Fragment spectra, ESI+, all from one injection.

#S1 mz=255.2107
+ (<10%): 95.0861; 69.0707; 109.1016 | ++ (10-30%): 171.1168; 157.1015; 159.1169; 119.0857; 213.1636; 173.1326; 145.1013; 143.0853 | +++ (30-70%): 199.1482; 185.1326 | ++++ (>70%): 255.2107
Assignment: The ion is C19H27+. Confidence 0.99. Energy setting: 27.5.
Peak assignments: 69.0707 = C5H9+ | 95.0861 = C7H11+ | 109.1016 = C8H13+ | 119.0857 = C9H11+ | 143.0853 = C11H11+ | 145.1013 = C11H13+ | 157.1015 = C12H13+ | 159.1169 = C12H15+ | 171.1168 = C13H15+ | 173.1326 = C13H17+ | 185.1326 = C14H17+ | 199.1482 = C15H19+ | 213.1636 = C16H21+ | 255.2107 = C19H27+ precursor

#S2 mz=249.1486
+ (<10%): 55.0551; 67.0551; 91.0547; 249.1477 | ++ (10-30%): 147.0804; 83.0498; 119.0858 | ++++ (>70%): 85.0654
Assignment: The ion is C15H21O3+. Confidence 1.00. Energy setting: 27.5.
Peak assignments: 55.0551 = C4H7+ | 67.0551 = C5H7+ | 83.0498 = C5H7O+ | 85.0654 = C5H9O+ | 91.0547 = C7H7+ | 119.0858 = C9H11+ | 147.0804 = C10H11O+ | 249.1477 = C15H21O3+ precursor

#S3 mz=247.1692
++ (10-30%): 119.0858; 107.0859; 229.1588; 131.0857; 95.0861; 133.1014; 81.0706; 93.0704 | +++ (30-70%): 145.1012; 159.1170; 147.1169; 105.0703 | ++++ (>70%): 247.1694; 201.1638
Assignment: Likely formula C16H22O2 ([M+H]+, ion C16H23O2+). Confidence 0.77. Energy setting: 27.5.
Peak assignments: 81.0706 = C6H9+ | 93.0704 = C7H9+ | 95.0861 = C7H11+ | 105.0703 = C8H9+ | 107.0859 = C8H11+ | 119.0858 = C9H11+ | 131.0857 = C10H11+ | 133.1014 = C10H13+ | 145.1012 = C11H13+ | 147.1169 = C11H15+ | 159.1170 = C12H15+ | 201.1638 = C15H21+ | 229.1588 = C16H21O+ | 247.1694 = C16H23O2+ precursor

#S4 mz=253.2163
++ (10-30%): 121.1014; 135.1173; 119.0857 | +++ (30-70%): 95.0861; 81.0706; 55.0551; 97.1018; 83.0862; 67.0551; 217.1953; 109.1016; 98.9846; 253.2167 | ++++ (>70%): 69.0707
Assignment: The ion is C16H29O2+. Confidence 1.00. Energy setting: 27.5.
Peak assignments: 55.0551 = C4H7+ | 67.0551 = C5H7+ | 69.0707 = C5H9+ | 81.0706 = C6H9+ | 83.0862 = C6H11+ | 95.0861 = C7H11+ | 97.1018 = C7H13+ | 109.1016 = C8H13+ | 119.0857 = C9H11+ | 121.1014 = C9H13+ | 135.1173 = C10H15+ | 217.1953 = C16H25+ | 253.2167 = C16H29O2+ precursor

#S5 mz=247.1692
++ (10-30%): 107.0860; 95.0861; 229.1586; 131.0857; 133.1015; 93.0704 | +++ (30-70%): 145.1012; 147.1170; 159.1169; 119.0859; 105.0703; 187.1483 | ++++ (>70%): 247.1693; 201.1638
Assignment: Likely formula C16H22O2 ([M+H]+, ion C16H23O2+). Confidence 0.76. Energy setting: 27.5.
Peak assignments: 93.0704 = C7H9+ | 95.0861 = C7H11+ | 105.0703 = C8H9+ | 107.0860 = C8H11+ | 119.0859 = C9H11+ | 131.0857 = C10H11+ | 133.1015 = C10H13+ | 145.1012 = C11H13+ | 147.1170 = C11H15+ | 159.1169 = C12H15+ | 187.1483 = C14H19+ | 201.1638 = C15H21+ | 229.1586 = C16H21O+ | 247.1693 = C16H23O2+ precursor

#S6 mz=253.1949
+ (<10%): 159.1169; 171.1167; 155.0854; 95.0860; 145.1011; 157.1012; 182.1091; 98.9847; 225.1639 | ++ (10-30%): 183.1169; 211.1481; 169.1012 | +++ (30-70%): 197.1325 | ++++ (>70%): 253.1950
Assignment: The ion is C19H25+. Confidence 1.00. Energy setting: 27.5.
Peak assignments: 95.0860 = C7H11+ | 145.1011 = C11H13+ | 155.0854 = C12H11+ | 157.1012 = C12H13+ | 159.1169 = C12H15+ | 169.1012 = C13H13+ | 171.1167 = C13H15+ | 182.1091 = C14H14+• | 183.1169 = C14H15+ | 197.1325 = C15H17+ | 211.1481 = C16H19+ | 225.1639 = C17H21+ | 253.1950 = C19H25+ precursor

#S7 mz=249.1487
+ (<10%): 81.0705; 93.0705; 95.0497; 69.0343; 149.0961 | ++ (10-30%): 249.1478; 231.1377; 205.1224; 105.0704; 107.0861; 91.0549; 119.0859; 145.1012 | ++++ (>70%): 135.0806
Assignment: Likely formula C15H20O3 ([M+H]+, ion C15H21O3+). Confidence 0.84. Energy setting: 27.5.
Peak assignments: 69.0343 = C4H5O+ | 81.0705 = C6H9+ | 91.0549 = C7H7+ | 93.0705 = C7H9+ | 95.0497 = C6H7O+ | 105.0704 = C8H9+ | 107.0861 = C8H11+ | 119.0859 = C9H11+ | 135.0806 = C9H11O+ | 145.1012 = C11H13+ | 149.0961 = C10H13O+ | 205.1224 = C13H17O2+ | 231.1377 = C15H19O2+ | 249.1478 = C15H21O3+ precursor

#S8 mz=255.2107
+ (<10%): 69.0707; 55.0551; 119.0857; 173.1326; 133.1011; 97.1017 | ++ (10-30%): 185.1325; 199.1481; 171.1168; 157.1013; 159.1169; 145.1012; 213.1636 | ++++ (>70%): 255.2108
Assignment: The ion is C19H27+. Confidence 0.99. Energy setting: 27.5.
Peak assignments: 55.0551 = C4H7+ | 69.0707 = C5H9+ | 97.1017 = C7H13+ | 119.0857 = C9H11+ | 133.1011 = C10H13+ | 145.1012 = C11H13+ | 157.1013 = C12H13+ | 159.1169 = C12H15+ | 171.1168 = C13H15+ | 173.1326 = C13H17+ | 185.1325 = C14H17+ | 199.1481 = C15H19+ | 213.1636 = C16H21+ | 255.2108 = C19H27+ precursor

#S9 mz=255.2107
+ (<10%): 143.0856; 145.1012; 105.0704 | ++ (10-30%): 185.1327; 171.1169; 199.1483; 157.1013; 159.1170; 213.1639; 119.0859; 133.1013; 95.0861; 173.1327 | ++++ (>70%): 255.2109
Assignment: The ion is C19H27+. Confidence 0.99. Energy setting: 27.5.
Peak assignments: 95.0861 = C7H11+ | 105.0704 = C8H9+ | 119.0859 = C9H11+ | 133.1013 = C10H13+ | 143.0856 = C11H11+ | 145.1012 = C11H13+ | 157.1013 = C12H13+ | 159.1170 = C12H15+ | 171.1169 = C13H15+ | 173.1327 = C13H17+ | 185.1327 = C14H17+ | 199.1483 = C15H19+ | 213.1639 = C16H21+ | 255.2109 = C19H27+ precursor

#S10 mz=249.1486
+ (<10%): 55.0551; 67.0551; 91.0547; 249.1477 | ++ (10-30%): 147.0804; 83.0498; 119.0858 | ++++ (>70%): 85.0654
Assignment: The ion is C15H21O3+. Confidence 1.00. Energy setting: 27.5.
Peak assignments: 55.0551 = C4H7+ | 67.0551 = C5H7+ | 83.0498 = C5H7O+ | 85.0654 = C5H9O+ | 91.0547 = C7H7+ | 119.0858 = C9H11+ | 147.0804 = C10H11O+ | 249.1477 = C15H21O3+ precursor

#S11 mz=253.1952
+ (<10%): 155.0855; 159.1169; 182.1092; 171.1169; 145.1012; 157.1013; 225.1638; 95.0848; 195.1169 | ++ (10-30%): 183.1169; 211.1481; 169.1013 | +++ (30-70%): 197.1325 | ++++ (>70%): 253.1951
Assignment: The ion is C19H25+. Confidence 1.00. Energy setting: 27.5.
Peak assignments: 95.0848 = C7H11+ | 145.1012 = C11H13+ | 155.0855 = C12H11+ | 157.1013 = C12H13+ | 159.1169 = C12H15+ | 169.1013 = C13H13+ | 171.1169 = C13H15+ | 182.1092 = C14H14+• | 183.1169 = C14H15+ | 195.1169 = C15H15+ | 197.1325 = C15H17+ | 211.1481 = C16H19+ | 225.1638 = C17H21+ | 253.1951 = C19H25+ precursor

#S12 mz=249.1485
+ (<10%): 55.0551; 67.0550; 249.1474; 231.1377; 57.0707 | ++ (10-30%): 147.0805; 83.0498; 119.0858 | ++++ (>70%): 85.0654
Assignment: The ion is C15H21O3+. Confidence 1.00. Energy setting: 27.5.
Peak assignments: 55.0551 = C4H7+ | 57.0707 = C4H9+ | 67.0550 = C5H7+ | 83.0498 = C5H7O+ | 85.0654 = C5H9O+ | 119.0858 = C9H11+ | 147.0805 = C10H11O+ | 231.1377 = C15H19O2+ | 249.1474 = C15H21O3+ precursor

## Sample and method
Organism listed for the study: Solidago canadensis
MS platform: Q Exactive
Project: Reference metabolome of Solidago canadensis, several tissues, redundant spectra removed
